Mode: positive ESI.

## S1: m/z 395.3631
55.0547=4% "C4H7+", 57.0704=4% "C4H9+", 60.0448=7% "C2H6NO+", 67.0546=6% "C5H7+", 69.0702=12% "C5H9+", 71.0858=3% "C5H11+", 81.0701=11% "C6H9+", 83.0856=13% "C6H11+", 93.0700=3% "C7H9+", 95.0856=15% "C7H11+", 97.1013=10% "C7H13+", 100.0758=2% "C5H10NO+", 107.0855=3% "C8H11+", 109.1012=10% "C8H13+", 111.0806=2% "C7H11O+", 111.1169=4% "C8H15+", 119.0858=3% "C9H11+", 121.1012=4% "C9H13+", 123.1167=6% "C9H15+", 125.0963=2% "C8H13O+", 128.1070=2% "C7H14NO+", 133.1010=3% "C10H13+", 135.1167=4% "C10H15+", 137.1324=3% "C10H17+", 142.1590=6% "C9H20N+", 147.1166=3% "C11H15+", 149.1325=3% "C11H17+", 161.1325=3% "C12H17+", 210.1854=6% "C13H24NO+", 301.2881=3% "C22H37+", 319.2997=11% "C22H39O+", 335.3411=3% "C22H43N2+", 336.3253=14% "C22H42NO+", 353.3528=12% "C22H45N2O+", 378.3367=3% "C24H44NO2+", 395.3633=100% "C24H47N2O2+ (precursor)"
Interpretation: Best ion formula, uncertain: C24H47N2O2+. Estimated probability 0.78. Retention time: 475 s.

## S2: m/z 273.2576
53.9833=5%, 57.0704=12% "C4H9+", 67.0547=6% "C5H7+", 69.0704=6% "C5H9+", 81.0703=12% "C6H9+", 88.0755=10%, 91.0541=8% "C7H7+", 93.0700=13% "C7H9+", 95.0855=33% "C7H11+", 104.8494=6%, 105.0703=9% "C8H9+", 107.0856=11% "C8H11+", 109.1016=9% "C8H13+", 119.0857=11% "C9H11+", 121.1013=23% "C9H13+", 133.1012=25% "C10H13+", 135.1173=11% "C10H15+", 147.1167=13% "C11H15+", 149.1331=10% "C11H17+", 155.9750=31%, 161.1324=25% "C12H17+", 175.1485=14% "C13H19+", 177.1639=9% "C13H21+", 193.0171=6%, 273.2571=100% "C20H33+ (precursor)"
Interpretation: Ion formula C20H33+; adduct and structure open. Estimated probability 1.00. Retention time: 480 s.

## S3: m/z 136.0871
67.0544=3% "C5H7+", 69.0450=2%, 69.0699=2%, 70.9420=3%, 71.0294=15%, 72.0280=5%, 79.0544=3% "C6H7+", 81.0698=8% "C6H9+", 82.9944=3%, 83.0379=3%, 91.0541=7%, 91.9999=9%, 92.9990=9%, 93.0698=7%, 94.0451=3%, 94.0652=13% "C6H8N+", 95.0604=18% "C5H7N2+", 95.0854=9%, 96.0439=2%, 96.0681=9%, 107.0852=10%, 108.0804=2%, 109.0761=50% "C6H9N2+", 116.0148=2%, 119.0600=5% "C7H7N2+", 120.0441=8%, 136.0867=100% "C7H10N3+ (precursor)"
Interpretation: Ion formula C7H10N3+; adduct and structure open. Estimated probability 0.91. Retention time: 481 s.

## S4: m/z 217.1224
57.0704=46% "C4H9+", 133.0648=4% "C9H9O+", 135.9265=8%, 152.9644=4%, 153.9370=10%, 161.0598=100% "C10H9O2+", 162.0632=5%, 176.9529=4%, 217.1226=25% "C14H17O2+ (precursor)"
Interpretation: Ion formula C14H17O2+; adduct and structure open. Estimated probability 1.00. Retention time: 482 s.

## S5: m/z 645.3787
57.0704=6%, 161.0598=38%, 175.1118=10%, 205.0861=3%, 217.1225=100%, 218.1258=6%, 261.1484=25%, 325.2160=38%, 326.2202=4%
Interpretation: No annotation. Retention time: 483 s.

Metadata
Organism or sample type: Mus musculus
Instrument: Q Exactive
Strain: C57BL/6N
Extract: methanol-water (4:1)
Treatment: control (no sleep deprivation)
Health: healthy
Method: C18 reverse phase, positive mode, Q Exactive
Material: serum
Title: ONR Primary - plasma
